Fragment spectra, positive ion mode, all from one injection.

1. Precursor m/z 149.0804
57.0338 (100, C3H5O+ (loss of C3H8O3)), 75.0441 (66, C3H7O2+ (loss of C3H6O2)), 87.0441 (36, C4H7O2+ (loss of C2H6O2)), 131.0703 (24, C6H11O3+ (loss of H2O)), 149.0808 (22, C6H13O4+ precursor), 59.0494 (14, C3H7O+ (loss of C3H6O3)), 101.0597 (8, C5H9O2+ (loss of CH4O2)), 83.0491 (7, C5H7O+ (loss of CH6O3)), 112.0281 (3), 73.0285 (3, C3H5O2+ (loss of C3H8O2))
-> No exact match. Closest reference: Ethylene glycol diglycidyl ether, C(COCC1CO1)OCC1CO1 ([M+H]+ 175.0965), shifted by -26.0157 (-C2H2). (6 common, 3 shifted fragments) Ion C6H13O4+, neutral C6H12O4. Probably C2H2 fewer; the site is not known. Treat the relationship as a lead only. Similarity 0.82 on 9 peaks. tR 75 s.

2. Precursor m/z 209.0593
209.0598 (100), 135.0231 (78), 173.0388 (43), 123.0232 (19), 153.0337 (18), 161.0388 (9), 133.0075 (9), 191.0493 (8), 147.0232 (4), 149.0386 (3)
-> The ion is best explained as C14H9O2+. tR 75 s.

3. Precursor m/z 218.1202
218.1205 (100, C10H20NO2S+ precursor), 81.0004 (94, CH5O2S+ (loss of C9H15N)), 138.1276 (56, C9H16N+ (loss of CH4O2S)), 93.0698 (22, C7H9+ (loss of C3H11NO2S)), 121.1012 (15, C9H13+ (loss of CH7NO2S)), 149.0121 (14), 172.0788 (13, C8H14NOS+ (loss of C2H6O)), 82.0651 (11, C5H8N+ (loss of C5H12O2S)), 128.0703 (10, C6H10NO2+ (loss of C4H10S)), 177.0073 (8)
-> Ion C10H20NO2S+, likely [M+H]+ of C10H19NO2S; structure open. tR 76 s.
Possible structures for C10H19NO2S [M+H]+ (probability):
9-methylsulfonylnonanenitrile, CS(=O)(=O)CCCCCCCCC#N 0.46
other 0.54

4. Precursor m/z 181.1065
89.0596 (100, C4H9O2+ (loss of C3H8O3)), 57.0338 (81, C3H5O+ (loss of C4H12O4)), 71.0491 (77, C4H7O+ (loss of C3H10O4)), 75.0440 (56, C3H7O2+ (loss of C4H10O3)), 59.0494 (55, C3H7O+ (loss of C4H10O4)), 140.0411 (50), 136.0756 (29), 149.0462 (24), 112.0278 (21), 87.0440 (17, C4H7O2+ (loss of C3H10O3))
-> Ion C7H17O5+, likely [M+H]+ of C7H16O5; structure open. tR 77 s.
Possible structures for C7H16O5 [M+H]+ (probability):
3-(2-hydroxy-3-methoxypropoxy)propane-1,2-diol, COCC(O)COCC(O)CO 0.12
3-[(2S)-3-hydroxy-2-methoxypropoxy]propane-1,2-diol, COC(CO)COCC(O)CO 0.08
COCC(CO)OC(CO)CO (in silico) 0.03
other 0.77

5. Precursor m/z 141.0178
85.0283 (100, C4H5O2+ (loss of C2O2)), 113.0232 (47, C5H5O3+ (loss of CO)), 99.0076 (38, C4H3O3+ (loss of C2H2O)), 71.0128 (26, C3H3O2+ (loss of C3H2O2)), 112.0280 (21), 95.0854 (12), 121.0332 (11), 95.0127 (9, C5H3O2+ (loss of CH2O2)), 95.0490 (7), 57.0338 (6, C3H5O+ (loss of C3O3))
-> Ion formula C6H5O4+; adduct and structure open. tR 77 s.

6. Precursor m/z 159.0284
113.0233 (100, C5H5O3+ (loss of CH2O2)), 159.0288 (39, C6H7O5+ precursor), 85.0284 (36, C4H5O2+ (loss of C2H2O3)), 141.0182 (25, C6H5O4+ (loss of H2O)), 99.0076 (11, C4H3O3+ (loss of C2H4O2)), 95.0126 (3), 71.0128 (3)
-> Ion formula C6H7O5+; adduct and structure open. tR 79 s.

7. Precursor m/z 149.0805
57.0338 (100, C3H5O+ (loss of C3H8O3)), 75.0441 (62, C3H7O2+ (loss of C3H6O2)), 87.0441 (36, C4H7O2+ (loss of C2H6O2)), 131.0702 (19, C6H11O3+ (loss of H2O)), 149.0808 (16, C6H13O4+ precursor), 59.0494 (14, C3H7O+ (loss of C3H6O3)), 101.0596 (7, C5H9O2+ (loss of CH4O2)), 83.0491 (6, C5H7O+ (loss of CH6O3)), 73.0284 (3, C3H5O2+ (loss of C3H8O2)), 112.9909 (2)
-> Level 3: related to the [M+H]+ ion of Ethylene glycol diglycidyl ether, C(COCC1CO1)OCC1CO1, with -C2H2 (-26.0157 Da). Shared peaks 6, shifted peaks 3. Likely C6H12O4, observed as [M+H]+. Most simply C2H2 fewer, position undetermined. The scaffold is a hypothesis. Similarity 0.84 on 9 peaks. tR 80 s.

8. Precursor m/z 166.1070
149.0809 (100, C6H13O4+ (loss of NH3)), 75.0440 (40, C3H7O2+ (loss of C3H9NO2)), 57.0338 (28, C3H5O+ (loss of C3H11NO3)), 131.0703 (22, C6H11O3+ (loss of H2O + NH3)), 123.0439 (17), 87.0442 (12, C4H7O2+ (loss of C2H9NO2)), 93.0203 (11), 149.0122 (9), 84.0149 (9), 93.0546 (8, C3H9O3+ (loss of C3H7NO))
-> Ion C6H16NO4+, likely [M+NH4]+ of C6H12O4; structure open. tR 81 s.
Possible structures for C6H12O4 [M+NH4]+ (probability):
Glycerol 1-propanoate, CCC(=O)OCC(O)CO 0.12
3-(oxiran-2-ylmethoxy)propane-1,2-diol, OCC(O)COCC1CO1 0.11
2-(2-hydroxyethyl)-1,3-dioxan-5-ol, OCCC1OCC(O)CO1 0.07
[5-(hydroxymethyl)-1,4-dioxan-2-yl]methanol, OCC1COC(CO)CO1 0.05
other 0.65

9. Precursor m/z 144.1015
144.1018 (100, C7H14NO2+ precursor), 98.0964 (58, C6H12N+ (loss of CH2O2)), 84.0808 (18, C5H10N+ (loss of C2H4O2)), 98.0600 (9, C5H8NO+ (loss of C2H6O)), 126.0549 (6), 121.9660 (5), 84.9597 (2), 85.0284 (2), 70.0651 (2), 102.0549 (2)
-> Ion formula C7H14NO2+; adduct and structure open. tR 81 s.

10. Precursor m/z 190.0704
130.0498 (100, C5H8NO3+ (*CC(NC(C)=O)C(=O)O)), 148.0603 (19, C5H10NO4+ (loss of C2H2O)), 84.0444 (17, C4H6NO+ (loss of C3H6O4)), 102.0549 (15, C4H8NO2+ (loss of C3H4O3)), 149.0122 (9), 144.0654 (5, C6H10NO3+ (loss of CH2O2)), 131.0014 (4), 144.1018 (3), 172.0967 (3), 162.9891 (3)
-> N-acetyl-dl-glutamic acid, C7H11NO5, [M+H]+, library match (level 2). SMILES CC(=O)NC(CCC(=O)O)C(=O)O. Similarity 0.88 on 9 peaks. tR 84 s.

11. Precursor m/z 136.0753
91.0542 (100, C7H7+ (loss of CH3NO)), 136.0757 (85, C8H10NO+ precursor), 119.0491 (42, C8H7O+ (loss of NH3)), 112.0280 (20), 72.9371 (16), 84.0149 (8), 57.0338 (8, C3H5O+ (loss of C5H5N)), 79.0541 (7, C6H7+ (loss of C2H3NO)), 107.0854 (7), 107.0491 (7, C7H7O+ (loss of CH3N))
-> Ion formula C8H10NO+; adduct and structure open. tR 85 s.

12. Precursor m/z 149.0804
57.0338 (100, C3H5O+ (loss of C3H8O3)), 75.0441 (63, C3H7O2+ (loss of C3H6O2)), 87.0440 (39, C4H7O2+ (loss of C2H6O2)), 131.0702 (32, C6H11O3+ (loss of H2O)), 149.0808 (20, C6H13O4+ precursor), 59.0494 (15, C3H7O+ (loss of C3H6O3)), 101.0596 (10, C5H9O2+ (loss of CH4O2)), 83.0490 (5, C5H7O+ (loss of CH6O3)), 55.0546 (3, C4H7+ (loss of C2H6O4)), 73.0284 (3, C3H5O2+ (loss of C3H8O2))
-> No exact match. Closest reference: Ethylene glycol diglycidyl ether, C(COCC1CO1)OCC1CO1 ([M+H]+ 175.0965), shifted by -26.0157 (-C2H2). (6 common, 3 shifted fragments) Likely C6H12O4, observed as [M+H]+. Most simply C2H2 fewer, position undetermined. The scaffold is a hypothesis. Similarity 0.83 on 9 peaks. tR 86 s.

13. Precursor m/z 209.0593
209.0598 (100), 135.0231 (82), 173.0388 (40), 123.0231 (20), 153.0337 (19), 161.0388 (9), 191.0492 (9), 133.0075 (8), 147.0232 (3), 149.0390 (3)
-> Formula only (level 4): ion C14H9O2+; adduct uncertain. tR 86 s.

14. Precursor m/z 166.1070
149.0808 (100, C6H13O4+ (loss of NH3)), 131.0702 (34, C6H11O3+ (loss of H2O + NH3)), 75.0441 (30, C3H7O2+ (loss of C3H9NO2)), 57.0338 (23, C3H5O+ (loss of C3H11NO3)), 123.0438 (23), 87.0440 (12, C4H7O2+ (loss of C2H9NO2)), 119.0493 (8), 120.0806 (5), 147.0444 (5), 101.0599 (5, C5H9O2+ (loss of CH7NO2))
-> Ion C6H16NO4+, likely [M+NH4]+ of C6H12O4; structure open. tR 87 s.
Possible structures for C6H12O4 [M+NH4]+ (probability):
Glycerol 1-propanoate, CCC(=O)OCC(O)CO 0.12
3-(oxiran-2-ylmethoxy)propane-1,2-diol, OCC(O)COCC1CO1 0.11
2-(2-hydroxyethyl)-1,3-dioxan-5-ol, OCCC1OCC(O)CO1 0.07
[5-(hydroxymethyl)-1,4-dioxan-2-yl]methanol, OCC1COC(CO)CO1 0.05
other 0.65

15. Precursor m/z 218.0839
218.0845 (100, C9H16NO3S+ precursor), 81.0005 (33, CH5O2S+ (loss of C8H11NO)), 172.0790 (21, C8H14NOS+ (loss of CH2O2)), 138.1277 (21, C9H16N+ (loss of SO3)), 128.0705 (12, C6H10NO2+ (loss of C3H6OS)), 149.0121 (9), 93.0698 (8, C7H9+ (loss of C2H7NO3S)), 73.0106 (8, C3H5S+ (loss of C6H11NO3)), 177.0070 (7), 82.0650 (5, C5H8N+ (loss of C4H8O3S))
-> Ion C9H16NO3S+, likely [M+H]+ of C9H15NO3S; structure open. tR 88 s.

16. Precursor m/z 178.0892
133.0317 (100, C5H9O2S+ (loss of C2H7N)), 178.0895 (42, C7H16NO2S+ precursor), 132.0841 (26, C6H14NS+ (loss of CH2O2)), 130.0863 (17, C6H12NO2+ (loss of CH4S)), 84.0808 (9, C5H10N+ (loss of C2H6O2S)), 102.0549 (4, C4H8NO2+ (loss of C3H8S)), 87.0263 (3), 58.0654 (3), 61.0108 (2)
-> Ion C7H16NO2S+, likely [M+H]+ of C7H15NO2S; structure open. tR 88 s.
Possible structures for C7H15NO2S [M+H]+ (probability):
2-(dimethylamino)-4-methylsulfanylbutanoic acid, CSCCC(C(=O)O)N(C)C 0.35
2-(ethylamino)-4-methylsulfanylbutanoic acid, CCNC(CCSC)C(=O)O 0.06
other 0.59

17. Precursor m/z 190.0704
130.0498 (100, C5H8NO3+ (*CC(NC(C)=O)C(=O)O)), 148.0603 (20, C5H10NO4+ (loss of C2H2O)), 84.0443 (17, C4H6NO+ (loss of C3H6O4)), 102.0548 (14, C4H8NO2+ (loss of C3H4O3)), 144.1018 (6), 149.0120 (5), 144.0654 (4, C6H10NO3+ (loss of CH2O2)), 172.0600 (3, C7H10NO4+ (loss of H2O)), 131.0015 (3), 172.0965 (2)
-> Putatively N-acetyl-dl-glutamic acid (C7H11NO5, [M+H]+): CC(=O)NC(CCC(=O)O)C(=O)O. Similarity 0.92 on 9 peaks. tR 90 s.

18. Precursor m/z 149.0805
57.0338 (100, C3H5O+ (loss of C3H8O3)), 75.0440 (62, C3H7O2+ (loss of C3H6O2)), 87.0440 (34, C4H7O2+ (loss of C2H6O2)), 131.0702 (22, C6H11O3+ (loss of H2O)), 149.0808 (13, C6H13O4+ precursor), 59.0494 (11, C3H7O+ (loss of C3H6O3)), 101.0597 (7, C5H9O2+ (loss of CH4O2)), 93.0546 (5, C3H9O3+ (loss of C3H4O)), 83.0491 (5, C5H7O+ (loss of CH6O3)), 105.0547 (4, C4H9O3+ (loss of C2H4O))
-> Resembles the [M+H]+ spectrum of Ethylene glycol diglycidyl ether (C(COCC1CO1)OCC1CO1, m/z 175.0965); the precursor differs by -C2H2. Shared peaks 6, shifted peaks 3. That gives C6H12O4 ([M+H]+). Suggests C2H2 fewer. The link is tentative. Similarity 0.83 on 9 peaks. tR 91 s.

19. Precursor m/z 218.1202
218.1203 (100, C10H20NO2S+ precursor), 81.0004 (99, CH5O2S+ (loss of C9H15N)), 138.1277 (54, C9H16N+ (loss of CH4O2S)), 149.0121 (25), 93.0698 (25, C7H9+ (loss of C3H11NO2S)), 177.0070 (20), 172.0787 (17, C8H14NOS+ (loss of C2H6O)), 176.0402 (16), 121.1012 (13, C9H13+ (loss of CH7NO2S)), 128.0704 (11, C6H10NO2+ (loss of C4H10S))
-> Ion C10H20NO2S+, likely [M+H]+ of C10H19NO2S; structure open. tR 91 s.
Possible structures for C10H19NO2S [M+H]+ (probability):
9-methylsulfonylnonanenitrile, CS(=O)(=O)CCCCCCCCC#N 0.46
other 0.54

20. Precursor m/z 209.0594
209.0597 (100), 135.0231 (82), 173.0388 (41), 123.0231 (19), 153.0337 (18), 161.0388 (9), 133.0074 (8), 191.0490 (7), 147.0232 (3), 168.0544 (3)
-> The ion is best explained as C14H9O2+. tR 92 s.

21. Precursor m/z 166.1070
149.0808 (100, C6H13O4+ (loss of NH3)), 75.0441 (47, C3H7O2+ (loss of C3H9NO2)), 131.0701 (35, C6H11O3+ (loss of H2O + NH3)), 57.0338 (31, C3H5O+ (loss of C3H11NO3)), 120.0808 (17), 123.0443 (17), 93.0202 (10), 93.0547 (10, C3H9O3+ (loss of C3H7NO)), 87.0441 (9, C4H7O2+ (loss of C2H9NO2)), 149.0116 (9)
-> Ion C6H16NO4+, likely [M+NH4]+ of C6H12O4; structure open. tR 93 s.
Possible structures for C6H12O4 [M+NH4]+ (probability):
Glycerol 1-propanoate, CCC(=O)OCC(O)CO 0.12
3-(oxiran-2-ylmethoxy)propane-1,2-diol, OCC(O)COCC1CO1 0.11
2-(2-hydroxyethyl)-1,3-dioxan-5-ol, OCCC1OCC(O)CO1 0.07
[5-(hydroxymethyl)-1,4-dioxan-2-yl]methanol, OCC1COC(CO)CO1 0.05
other 0.65

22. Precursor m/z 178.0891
133.0317 (100, C5H9O2S+ (loss of C2H7N)), 178.0895 (42, C7H16NO2S+ precursor), 132.0841 (24, C6H14NS+ (loss of CH2O2)), 130.0862 (17, C6H12NO2+ (loss of CH4S)), 84.0808 (8, C5H10N+ (loss of C2H6O2S)), 102.0550 (4, C4H8NO2+ (loss of C3H8S)), 58.0654 (3), 87.0263 (2), 61.0109 (2)
-> Ion C7H16NO2S+, likely [M+H]+ of C7H15NO2S; structure open. tR 93 s.
Possible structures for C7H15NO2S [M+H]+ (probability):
2-(dimethylamino)-4-methylsulfanylbutanoic acid, CSCCC(C(=O)O)N(C)C 0.35
2-(ethylamino)-4-methylsulfanylbutanoic acid, CCNC(CCSC)C(=O)O 0.06
other 0.59

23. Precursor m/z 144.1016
144.1018 (100, C7H14NO2+ precursor), 98.0963 (69, C6H12N+ (loss of CH2O2)), 98.0600 (35, C5H8NO+ (loss of C2H6O)), 121.9660 (16), 84.0807 (7, C5H10N+ (loss of C2H4O2)), 126.0548 (6), 84.0149 (6), 120.0235 (6), 84.9596 (4), 112.0281 (4)
-> Ion formula C7H14NO2+; adduct and structure open. tR 94 s.

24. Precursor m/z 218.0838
218.0845 (100, C9H16NO3S+ precursor), 81.0004 (44, CH5O2S+ (loss of C8H11NO)), 138.1276 (29, C9H16N+ (loss of SO3)), 172.0791 (21, C8H14NOS+ (loss of CH2O2)), 149.0120 (16), 128.0705 (16, C6H10NO2+ (loss of C3H6OS)), 177.0069 (11), 73.0106 (10, C3H5S+ (loss of C6H11NO3)), 93.0698 (10, C7H9+ (loss of C2H7NO3S)), 82.0651 (7, C5H8N+ (loss of C4H8O3S))
-> Ion C9H16NO3S+, likely [M+H]+ of C9H15NO3S; structure open. tR 96 s.

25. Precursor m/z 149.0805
57.0338 (100, C3H5O+ (loss of C3H8O3)), 75.0440 (70, C3H7O2+ (loss of C3H6O2)), 87.0440 (37, C4H7O2+ (loss of C2H6O2)), 131.0701 (22, C6H11O3+ (loss of H2O)), 149.0806 (17, C6H13O4+ precursor), 59.0494 (11, C3H7O+ (loss of C3H6O3)), 101.0597 (8, C5H9O2+ (loss of CH4O2)), 83.0491 (5, C5H7O+ (loss of CH6O3)), 93.0546 (4, C3H9O3+ (loss of C3H4O)), 73.0284 (3, C3H5O2+ (loss of C3H8O2))
-> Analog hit: Ethylene glycol diglycidyl ether | C(COCC1CO1)OCC1CO1 | [M+H]+ | delta -26.0157 | -C2H2. 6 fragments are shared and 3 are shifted. That gives C6H12O4 ([M+H]+). Most simply C2H2 fewer, position undetermined. The link is tentative. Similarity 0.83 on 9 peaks. May be an in-source fragment of scan 21. tR 96 s.

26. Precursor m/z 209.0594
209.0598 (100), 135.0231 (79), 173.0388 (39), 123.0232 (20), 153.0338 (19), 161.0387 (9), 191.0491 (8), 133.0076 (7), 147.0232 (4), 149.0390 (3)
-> Formula only (level 4): ion C14H9O2+; adduct uncertain. tR 98 s.

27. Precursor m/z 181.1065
89.0596 (100, C4H9O2+ (loss of C3H8O3)), 140.0411 (62), 57.0338 (61, C3H5O+ (loss of C4H12O4)), 59.0494 (60, C3H7O+ (loss of C4H10O4)), 71.0492 (59, C4H7O+ (loss of C3H10O4)), 75.0440 (49, C3H7O2+ (loss of C4H10O3)), 135.0269 (21), 112.0280 (18), 131.0703 (13, C6H11O3+ (loss of CH6O2)), 107.0701 (13, C4H11O3+ (loss of C3H6O2))
-> Ion C7H17O5+, likely [M+H]+ of C7H16O5; structure open. Likely class: Glycerolipids. tR 98 s.
Possible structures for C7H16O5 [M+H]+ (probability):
3-(2-hydroxy-3-methoxypropoxy)propane-1,2-diol, COCC(O)COCC(O)CO 0.16
3-[(2S)-3-hydroxy-2-methoxypropoxy]propane-1,2-diol, COC(CO)COCC(O)CO 0.12
COCC(CO)OC(CO)CO (in silico) 0.05
2-(2-hydroxy-3-methoxypropoxy)propane-1,3-diol, COCC(O)COC(CO)CO 0.04
other 0.63

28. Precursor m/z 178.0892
133.0317 (100, C5H9O2S+ (loss of C2H7N)), 178.0895 (42, C7H16NO2S+ precursor), 132.0841 (26, C6H14NS+ (loss of CH2O2)), 130.0862 (17, C6H12NO2+ (loss of CH4S)), 84.0807 (8, C5H10N+ (loss of C2H6O2S)), 102.0549 (4, C4H8NO2+ (loss of C3H8S)), 87.0263 (3), 58.0654 (3), 61.0109 (2)
-> Ion C7H16NO2S+, likely [M+H]+ of C7H15NO2S; structure open. tR 99 s.
Possible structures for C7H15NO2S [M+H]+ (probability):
2-(dimethylamino)-4-methylsulfanylbutanoic acid, CSCCC(C(=O)O)N(C)C 0.35
2-(ethylamino)-4-methylsulfanylbutanoic acid, CCNC(CCSC)C(=O)O 0.06
other 0.59

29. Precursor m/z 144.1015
144.1018 (100, C7H14NO2+ precursor), 98.0964 (64, C6H12N+ (loss of CH2O2)), 121.9660 (23), 98.0600 (19, C5H8NO+ (loss of C2H6O)), 84.0149 (15), 112.0280 (11), 120.0235 (10), 103.0228 (8), 93.0202 (8), 84.0808 (7, C5H10N+ (loss of C2H4O2))
-> Ion formula C7H14NO2+; adduct and structure open. tR 100 s.

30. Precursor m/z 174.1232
174.1236 (100, C7H16N3O2+ precursor), 104.0705 (11, C4H10NO2+ (loss of C3H6N2)), 87.0440 (11, C4H7O2+ (loss of C3H9N3)), 57.0450 (10, C2H5N2+ (loss of C5H11NO2)), 71.0604 (10, C3H7N2+ (loss of C4H9NO2)), 143.0814 (6, C6H11N2O2+ (loss of CH5N)), 133.0344 (4), 156.0504 (4), 128.0704 (3, C6H10NO2+ (loss of CH6N2)), 151.9373 (2)
-> Ion C7H16N3O2+, likely [M+H]+ of C7H15N3O2; structure open. Likely class: Carboxylic acids and derivatives. tR 101 s.
Possible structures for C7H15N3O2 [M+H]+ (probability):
CN=C(NC)NCCCC(=O)O (in silico) 0.22
other 0.78

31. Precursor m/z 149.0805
57.0338 (100, C3H5O+ (loss of C3H8O3)), 75.0440 (76, C3H7O2+ (loss of C3H6O2)), 87.0440 (31, C4H7O2+ (loss of C2H6O2)), 131.0703 (23, C6H11O3+ (loss of H2O)), 149.0808 (18, C6H13O4+ precursor), 59.0494 (11, C3H7O+ (loss of C3H6O3)), 101.0597 (7, C5H9O2+ (loss of CH4O2)), 83.0491 (4, C5H7O+ (loss of CH6O3)), 131.0013 (4), 119.0704 (3, C5H11O3+ (loss of CH2O))
-> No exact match. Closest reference: Ethylene glycol diglycidyl ether, C(COCC1CO1)OCC1CO1 ([M+H]+ 175.0965), shifted by -26.0157 (-C2H2). 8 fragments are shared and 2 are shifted. Formula C6H12O4, [M+H]+. Probably C2H2 fewer; the site is not known. The scaffold is a hypothesis. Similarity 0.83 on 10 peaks. tR 102 s.

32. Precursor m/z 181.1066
89.0596 (100, C4H9O2+ (loss of C3H8O3)), 59.0494 (68, C3H7O+ (loss of C4H10O4)), 71.0492 (54, C4H7O+ (loss of C3H10O4)), 57.0338 (48, C3H5O+ (loss of C4H12O4)), 75.0441 (28, C3H7O2+ (loss of C4H10O3)), 107.0703 (12, C4H11O3+ (loss of C3H6O2)), 93.0545 (11, C3H9O3+ (loss of C4H8O2)), 181.1075 (8, C7H17O5+ precursor), 139.9239 (8), 87.0440 (7, C4H7O2+ (loss of C3H10O3))
-> Ion C7H17O5+, likely [M+H]+ of C7H16O5; structure open. Likely class: Glycerolipids. tR 104 s.
Possible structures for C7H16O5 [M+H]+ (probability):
3-(2-hydroxy-3-methoxypropoxy)propane-1,2-diol, COCC(O)COCC(O)CO 0.16
3-[(2S)-3-hydroxy-2-methoxypropoxy]propane-1,2-diol, COC(CO)COCC(O)CO 0.12
COCC(CO)OC(CO)CO (in silico) 0.05
2-(2-hydroxy-3-methoxypropoxy)propane-1,3-diol, COCC(O)COC(CO)CO 0.04
other 0.63

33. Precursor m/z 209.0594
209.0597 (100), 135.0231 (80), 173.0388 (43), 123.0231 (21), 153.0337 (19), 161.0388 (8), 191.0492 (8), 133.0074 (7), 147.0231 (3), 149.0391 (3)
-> Level 4: C14H9O2+. tR 107 s.

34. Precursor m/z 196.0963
196.0967 (100, C10H14NO3+ precursor), 96.0443 (89, C5H6NO+ (loss of C5H8O2)), 101.0596 (60, C5H9O2+ (loss of C5H5NO)), 113.9636 (25), 55.0546 (18, C4H7+ (loss of C6H7NO3)), 131.0015 (11), 83.0491 (9, C5H7O+ (loss of C5H7NO2)), 131.9742 (8), 149.0120 (7), 89.0596 (7, C4H9O2+ (loss of C6H5NO))
-> Ion formula C10H14NO3+; adduct and structure open. tR 107 s.
Possible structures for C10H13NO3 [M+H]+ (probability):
5-(4-oxo-1-pyridinyl)pentanoic acid, O=C(O)CCCCn1ccc(=O)cc1 0.07
O=C([O-])CCCC[n+]1cccc(O)c1 (in silico) 0.03
other 0.90

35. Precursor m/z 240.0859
140.0341 (100, C6H6NO3+ (loss of C5H8O2)), 101.0596 (26, C5H9O2+ (loss of C6H5NO3)), 164.9845 (17), 55.0546 (9, C4H7+ (loss of C7H7NO5)), 240.0862 (8, C11H14NO5+ precursor), 83.0490 (6, C5H7O+ (loss of C6H7NO4)), 89.0597 (5, C4H9O2+ (loss of C7H5NO3)), 194.0808 (2), 59.0495 (2), 112.0393 (2)
-> Ion C11H14NO5+, likely [M+H]+ of C11H13NO5; structure open. Likely class: Pyridines and derivatives. tR 108 s.

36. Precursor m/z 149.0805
57.0338 (100, C3H5O+ (loss of C3H8O3)), 75.0441 (68, C3H7O2+ (loss of C3H6O2)), 87.0440 (38, C4H7O2+ (loss of C2H6O2)), 131.0702 (25, C6H11O3+ (loss of H2O)), 149.0809 (19, C6H13O4+ precursor), 59.0494 (13, C3H7O+ (loss of C3H6O3)), 111.0469 (9), 101.0596 (9, C5H9O2+ (loss of CH4O2)), 83.0491 (6, C5H7O+ (loss of CH6O3)), 131.0017 (3)
-> Level 3: related to the [M+H]+ ion of Ethylene glycol diglycidyl ether, C(COCC1CO1)OCC1CO1, with -C2H2 (-26.0157 Da). 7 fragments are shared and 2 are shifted. So [M+H]+ of C6H12O4. Likely change: C2H2 fewer. Treat the relationship as a lead only. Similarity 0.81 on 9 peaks. tR 108 s.

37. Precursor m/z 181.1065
89.0596 (100, C4H9O2+ (loss of C3H8O3)), 71.0492 (96, C4H7O+ (loss of C3H10O4)), 57.0338 (51, C3H5O+ (loss of C4H12O4)), 59.0494 (44, C3H7O+ (loss of C4H10O4)), 75.0441 (32, C3H7O2+ (loss of C4H10O3)), 87.0441 (13, C4H7O2+ (loss of C3H10O3)), 131.0703 (11, C6H11O3+ (loss of CH6O2)), 107.0700 (8, C4H11O3+ (loss of C3H6O2)), 83.0490 (6, C5H7O+ (loss of C2H10O4)), 85.0649 (4, C5H9O+ (loss of C2H8O4))
-> Ion formula C7H17O5+; adduct and structure open. tR 110 s.

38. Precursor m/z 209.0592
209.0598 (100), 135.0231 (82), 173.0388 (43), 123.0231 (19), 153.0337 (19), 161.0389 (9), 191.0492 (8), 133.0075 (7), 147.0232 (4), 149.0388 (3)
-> Formula only (level 4): ion C14H9O2+; adduct uncertain. tR 113 s.

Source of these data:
Organism or sample type: Gorilla gorilla
Acquired on: Q Exactive
Material: feces
Extract: 50% methanol
Method: LC-MS/MS, Q Exactive, DDA
Study: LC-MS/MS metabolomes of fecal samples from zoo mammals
Keywords: Feces
